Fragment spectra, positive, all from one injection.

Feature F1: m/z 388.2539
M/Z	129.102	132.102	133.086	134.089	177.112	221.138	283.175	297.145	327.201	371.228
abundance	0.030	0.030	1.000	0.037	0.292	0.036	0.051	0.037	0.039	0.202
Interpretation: Assigned ions: 371.228 C16H35O9+, 177.112 C8H17O4+, 133.086 C6H13O3+. C16H34O9, seen as [M+NH4]+; assigned to Octaethylene glycol, OCCOCCOCCOCCOCCOCCOCCOCCO. Class: Organooxygen compounds. (p = 0.91). Retention 133 s.
Chance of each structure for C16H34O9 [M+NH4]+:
- 0.91 Octaethylene glycol, OCCOCCOCCOCCOCCOCCOCCOCCO
- 0.09 not listed

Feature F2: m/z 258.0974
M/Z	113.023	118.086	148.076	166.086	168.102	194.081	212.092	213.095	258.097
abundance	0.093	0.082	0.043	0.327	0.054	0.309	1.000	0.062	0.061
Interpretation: Main product ions: 212.092 C10H14NO4+, 166.086 C9H12NO2+. The ion is C11H16NO6+. (p = 1.00). Retention 134 s.

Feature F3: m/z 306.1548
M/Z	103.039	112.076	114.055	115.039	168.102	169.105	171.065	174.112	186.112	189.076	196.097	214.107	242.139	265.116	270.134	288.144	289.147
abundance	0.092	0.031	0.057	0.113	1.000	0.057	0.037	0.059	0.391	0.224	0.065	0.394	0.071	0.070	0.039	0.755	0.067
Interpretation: C13H24NO7+; most likely C13H23NO7 as [M+H]+. No structure assigned. (p = 1.00). Retention 134 s.

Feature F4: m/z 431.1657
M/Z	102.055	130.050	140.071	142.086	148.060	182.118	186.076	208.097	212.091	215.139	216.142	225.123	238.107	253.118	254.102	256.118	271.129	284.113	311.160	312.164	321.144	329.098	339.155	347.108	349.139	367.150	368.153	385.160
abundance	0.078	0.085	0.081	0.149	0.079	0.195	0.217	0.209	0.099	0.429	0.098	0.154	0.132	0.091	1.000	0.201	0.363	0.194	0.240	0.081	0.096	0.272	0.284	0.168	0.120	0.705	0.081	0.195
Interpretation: Fragments: 367.150 C17H23N2O7+, 254.102 C12H16NO5+. C18H27N2O10+; most likely C18H26N2O10 as [M+H]+. No structure assigned. (p = 0.90). Retention 135 s.

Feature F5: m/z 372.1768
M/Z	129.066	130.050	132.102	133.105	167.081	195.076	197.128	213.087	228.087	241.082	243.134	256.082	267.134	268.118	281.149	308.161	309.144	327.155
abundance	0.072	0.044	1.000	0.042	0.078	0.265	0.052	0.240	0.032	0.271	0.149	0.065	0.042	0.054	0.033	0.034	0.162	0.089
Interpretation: Fragments: 309.144 C15H21N2O5+, 243.134 C11H19N2O4+, 241.082 C10H13N2O5+, 213.087 C9H13N2O4+, 195.076 C9H11N2O3+, 132.102 C6H14NO2+. C16H26N3O7+; most likely C16H25N3O7 as [M+H]+. No structure assigned. (p = 0.71). Retention 135 s.
Chance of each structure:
- 0.05 Glu-Glu-Ile, CCC(C)C(NC(=O)C(CCC(=O)O)NC(=O)C(N)CCC(=O)O)C(=O)O as [M+H-H2O]+
- 0.04 Glu-Glu-Leu, CC(C)CC(NC(=O)C(CCC(=O)O)NC(=O)C(N)CCC(=O)O)C(=O)O as [M+H-H2O]+
- 0.04 CCC(C)C(NC(=O)C(CCC(=O)O)NC(=O)C1CCC(=O)N1)C(=O)O as [M+H]+ (in silico)
- 0.87 not listed

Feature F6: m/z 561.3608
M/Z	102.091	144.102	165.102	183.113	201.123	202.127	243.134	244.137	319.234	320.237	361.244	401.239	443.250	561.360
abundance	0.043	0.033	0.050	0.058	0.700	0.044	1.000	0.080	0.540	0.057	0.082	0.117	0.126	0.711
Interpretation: Peaks explained: 243.134 C11H19N2O4+, 201.123 C9H17N2O3+. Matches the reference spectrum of deferoxamine. Formula C25H48N6O8, ion [M+H]+, structure CC(=O)N(O)CCCCCNC(=O)CCC(=O)N(O)CCCCCNC(=O)CCC(=O)N(O)CCCCCN. Retention 136 s.

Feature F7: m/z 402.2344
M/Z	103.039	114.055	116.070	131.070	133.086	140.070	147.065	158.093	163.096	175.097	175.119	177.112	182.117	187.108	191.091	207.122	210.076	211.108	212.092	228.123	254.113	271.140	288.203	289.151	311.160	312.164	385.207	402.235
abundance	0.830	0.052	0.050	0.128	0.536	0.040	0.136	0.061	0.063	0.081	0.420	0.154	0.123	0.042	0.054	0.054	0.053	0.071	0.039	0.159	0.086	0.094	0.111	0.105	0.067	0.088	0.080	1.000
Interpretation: Fragments: 133.086 C6H13O3+, 103.039 C4H7O3+. C17H32N5O6+; most likely C17H31N5O6 as [M+H]+. No structure assigned. Class: Carboxylic acids and derivatives. (p = 0.98). Retention 136 s.

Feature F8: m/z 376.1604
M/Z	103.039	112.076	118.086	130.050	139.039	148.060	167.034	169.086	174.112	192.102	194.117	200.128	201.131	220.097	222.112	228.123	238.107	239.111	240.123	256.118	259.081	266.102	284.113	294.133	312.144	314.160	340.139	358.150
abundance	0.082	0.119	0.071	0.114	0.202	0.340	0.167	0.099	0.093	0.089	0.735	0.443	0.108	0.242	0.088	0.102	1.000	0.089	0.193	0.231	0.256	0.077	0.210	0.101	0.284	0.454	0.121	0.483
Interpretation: Main product ions: 358.150 C16H24NO8+, 314.160 C15H24NO6+, 238.107 C12H16NO4+, 194.117 C11H16NO2+. The ion is C16H26NO9+. (p = 0.99). Retention 137 s.

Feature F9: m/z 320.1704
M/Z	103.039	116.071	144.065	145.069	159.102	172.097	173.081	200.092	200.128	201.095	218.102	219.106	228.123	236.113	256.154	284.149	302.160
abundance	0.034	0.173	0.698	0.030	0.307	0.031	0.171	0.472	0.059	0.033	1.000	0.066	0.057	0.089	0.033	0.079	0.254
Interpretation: Peaks explained: 218.102 C9H16NO5+, 200.092 C9H14NO4+, 144.065 C6H10NO3+. C14H26NO7+; most likely C14H25NO7 as [M+H]+. No structure assigned. (p = 0.89). Retention 138 s.

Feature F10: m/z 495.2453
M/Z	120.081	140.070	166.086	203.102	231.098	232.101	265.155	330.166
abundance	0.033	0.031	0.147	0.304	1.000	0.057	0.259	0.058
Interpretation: Peaks explained: 231.098 C9H15N2O5+, 203.102 C8H15N2O4+. C23H35N4O8+; most likely C23H34N4O8 as [M+H]+. No structure assigned. (p = 1.00). Retention 148 s.
Chance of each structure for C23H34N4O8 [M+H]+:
- 0.17 CC(C)C(NC(=O)C(CCC(=O)O)NC(=O)C(N)C(C)O)C(=O)NC(Cc1ccccc1)C(=O)O (in silico)
- 0.83 not listed

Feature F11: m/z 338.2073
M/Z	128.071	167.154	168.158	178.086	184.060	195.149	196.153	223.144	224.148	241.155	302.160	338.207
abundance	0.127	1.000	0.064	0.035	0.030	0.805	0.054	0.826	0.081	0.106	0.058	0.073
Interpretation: Fragments: 223.144 C12H19N2O2+, 195.149 C11H19N2O+, 167.154 C10H19N2+. C17H28N3O4+; most likely C17H27N3O4 as [M+H]+. No structure assigned. (p = 0.89). Retention 149 s.

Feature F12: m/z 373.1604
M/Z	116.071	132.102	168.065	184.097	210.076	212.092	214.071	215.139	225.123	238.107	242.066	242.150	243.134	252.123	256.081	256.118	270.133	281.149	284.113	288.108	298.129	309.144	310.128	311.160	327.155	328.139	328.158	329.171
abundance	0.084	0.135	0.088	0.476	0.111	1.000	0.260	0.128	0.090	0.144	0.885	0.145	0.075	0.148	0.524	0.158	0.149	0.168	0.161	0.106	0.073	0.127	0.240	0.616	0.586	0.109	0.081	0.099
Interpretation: Fragment formulas: 311.160 C15H23N2O5+, 242.066 C10H12NO6+, 212.092 C10H14NO4+. C16H25N2O8+; most likely C16H24N2O8 as [M+H]+. No structure assigned. (p = 0.89). Retention 149 s.

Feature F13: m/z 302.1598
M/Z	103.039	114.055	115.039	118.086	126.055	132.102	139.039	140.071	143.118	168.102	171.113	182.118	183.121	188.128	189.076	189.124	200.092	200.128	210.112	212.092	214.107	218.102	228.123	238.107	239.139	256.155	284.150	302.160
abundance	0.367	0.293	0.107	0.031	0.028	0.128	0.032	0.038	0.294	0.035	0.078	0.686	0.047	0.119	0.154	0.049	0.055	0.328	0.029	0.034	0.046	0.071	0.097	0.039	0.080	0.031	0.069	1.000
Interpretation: Peaks explained: 200.128 C10H18NO3+, 182.118 C10H16NO2+, 103.039 C4H7O3+. Ion formula probably C14H24NO6+. (p = 0.76). Retention 151 s.

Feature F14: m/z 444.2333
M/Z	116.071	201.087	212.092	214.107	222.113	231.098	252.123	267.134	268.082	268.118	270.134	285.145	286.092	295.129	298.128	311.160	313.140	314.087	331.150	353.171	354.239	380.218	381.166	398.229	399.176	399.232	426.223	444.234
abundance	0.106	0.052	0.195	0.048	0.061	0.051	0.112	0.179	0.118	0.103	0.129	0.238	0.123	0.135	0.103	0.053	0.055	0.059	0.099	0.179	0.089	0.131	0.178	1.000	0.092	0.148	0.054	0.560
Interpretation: Peaks explained: 398.229 C19H32N3O6+, 381.166 C18H25N2O7+, 353.171 C17H25N2O6+, 285.145 C13H21N2O5+, 267.134 C13H19N2O4+, 212.092 C10H14NO4+. C20H34N3O8+; most likely C20H33N3O8 as [M+H]+. No structure assigned. (p = 0.92). Retention 152 s.

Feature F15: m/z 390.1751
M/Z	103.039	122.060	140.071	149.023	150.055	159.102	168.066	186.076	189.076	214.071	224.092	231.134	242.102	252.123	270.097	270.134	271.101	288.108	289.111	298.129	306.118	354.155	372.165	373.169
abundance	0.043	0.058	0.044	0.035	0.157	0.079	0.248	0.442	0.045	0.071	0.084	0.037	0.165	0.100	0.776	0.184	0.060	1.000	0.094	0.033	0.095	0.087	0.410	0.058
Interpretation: Fragments: 372.165 C17H26NO8+, 288.108 C12H18NO7+, 270.097 C12H16NO6+, 186.076 C8H12NO4+. The ion is C17H28NO9+. (p = 1.00). Retention 154 s.

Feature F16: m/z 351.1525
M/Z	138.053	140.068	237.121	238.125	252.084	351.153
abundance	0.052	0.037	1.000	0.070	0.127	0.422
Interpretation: Fragment formulas: 252.084 C10H15NNaO5+, 237.121 C10H18N2NaO3+, 138.053 C5H9NNaO2+. C15H24N2NaO6+; most likely C15H24N2O6 as [M+Na]+. No structure assigned. (p = 0.99). Retention 155 s.

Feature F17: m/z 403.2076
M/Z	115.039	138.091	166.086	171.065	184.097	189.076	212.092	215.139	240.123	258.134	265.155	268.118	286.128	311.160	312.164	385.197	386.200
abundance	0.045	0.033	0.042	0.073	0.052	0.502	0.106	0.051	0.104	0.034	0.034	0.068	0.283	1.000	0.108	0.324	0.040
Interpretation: Main product ions: 385.197 C18H29N2O7+, 311.160 C15H23N2O5+, 286.128 C13H20NO6+, 189.076 C8H13O5+. C18H31N2O8+; most likely C18H30N2O8 as [M+H]+. No structure assigned. (p = 0.98). Retention 156 s.

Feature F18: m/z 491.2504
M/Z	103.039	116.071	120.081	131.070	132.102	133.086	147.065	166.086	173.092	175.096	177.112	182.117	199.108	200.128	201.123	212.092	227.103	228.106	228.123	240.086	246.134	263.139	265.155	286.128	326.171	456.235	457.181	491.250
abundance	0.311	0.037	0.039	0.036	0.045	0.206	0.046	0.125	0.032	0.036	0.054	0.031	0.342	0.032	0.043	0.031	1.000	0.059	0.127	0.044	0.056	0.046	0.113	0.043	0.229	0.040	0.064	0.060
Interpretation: Main product ions: 326.171 C15H24N3O5+, 227.103 C10H15N2O4+, 199.108 C9H15N2O3+, 103.039 C4H7O3+. C24H35N4O7+; most likely C24H34N4O7 as [M+H]+. No structure assigned. (p = 0.95). Retention 158 s.
Chance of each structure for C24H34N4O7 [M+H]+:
- 0.13 CC(C)C(NC(=O)C(CCC(=O)O)NC(=O)C1CCCN1)C(=O)NC(Cc1ccccc1)C(=O)O (in silico)
- 0.87 not listed

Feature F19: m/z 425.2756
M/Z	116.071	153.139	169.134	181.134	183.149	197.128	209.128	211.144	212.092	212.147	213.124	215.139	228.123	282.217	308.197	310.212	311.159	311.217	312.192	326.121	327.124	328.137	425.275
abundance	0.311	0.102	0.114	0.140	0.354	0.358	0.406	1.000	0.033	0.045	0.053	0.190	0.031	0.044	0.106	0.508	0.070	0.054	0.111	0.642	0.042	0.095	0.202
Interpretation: Peaks explained: 310.212 C16H28N3O3+, 211.144 C11H19N2O2+, 209.128 C11H17N2O2+, 197.128 C10H17N2O2+, 183.149 C10H19N2O+, 116.071 C5H10NO2+. C21H37N4O5+; most likely C21H36N4O5 as [M+H]+. No structure assigned. (p = 0.96). Retention 158 s.

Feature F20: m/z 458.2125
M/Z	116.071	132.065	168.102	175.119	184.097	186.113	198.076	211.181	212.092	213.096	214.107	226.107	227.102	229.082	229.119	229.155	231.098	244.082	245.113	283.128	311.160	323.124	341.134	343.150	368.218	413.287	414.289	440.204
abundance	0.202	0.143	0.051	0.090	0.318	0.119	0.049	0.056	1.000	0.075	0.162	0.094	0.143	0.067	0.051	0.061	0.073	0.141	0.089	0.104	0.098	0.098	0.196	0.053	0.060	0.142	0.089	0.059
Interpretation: Fragment formulas: 341.134 C15H21N2O7+, 212.092 C10H14NO4+, 184.097 C9H14NO3+, 116.071 C5H10NO2+. C20H32N3O9+; most likely C20H31N3O9 as [M+H]+. No structure assigned. Class: Carboxylic acids and derivatives. (p = 0.91). Retention 158 s.

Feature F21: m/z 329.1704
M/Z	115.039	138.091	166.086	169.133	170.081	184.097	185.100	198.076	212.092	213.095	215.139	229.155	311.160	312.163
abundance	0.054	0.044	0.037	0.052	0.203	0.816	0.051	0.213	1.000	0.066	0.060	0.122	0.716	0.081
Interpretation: Assigned ions: 311.160 C15H23N2O5+, 229.155 C11H21N2O3+, 212.092 C10H14NO4+, 198.076 C9H12NO4+, 184.097 C9H14NO3+, 170.081 C8H12NO3+. C15H25N2O6+; most likely C15H24N2O6 as [M+H]+. No structure assigned. (p = 0.99). Retention 159 s.

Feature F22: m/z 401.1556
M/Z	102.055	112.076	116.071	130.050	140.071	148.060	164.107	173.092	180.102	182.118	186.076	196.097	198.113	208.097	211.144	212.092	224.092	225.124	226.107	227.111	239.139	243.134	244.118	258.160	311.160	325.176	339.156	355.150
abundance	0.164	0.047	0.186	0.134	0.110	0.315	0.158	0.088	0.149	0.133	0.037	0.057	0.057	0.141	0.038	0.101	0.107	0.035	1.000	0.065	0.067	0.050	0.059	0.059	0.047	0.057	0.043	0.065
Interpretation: Fragment formulas: 226.107 C11H16NO4+, 148.060 C5H10NO4+. Ion formula probably C17H25N2O9+. (p = 0.72). Retention 159 s.

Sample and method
Source: Streptomyces sp. BK674
Instrument: Q Exactive
Run details: strain: Streptomyces sp. BK674; extract: methanol-water (1:1); material: culture supernatant; medium: R2A; method: C18 reverse phase, positive mode, Q Exactive
Project: Populus trees 153 microbial isolates
Repository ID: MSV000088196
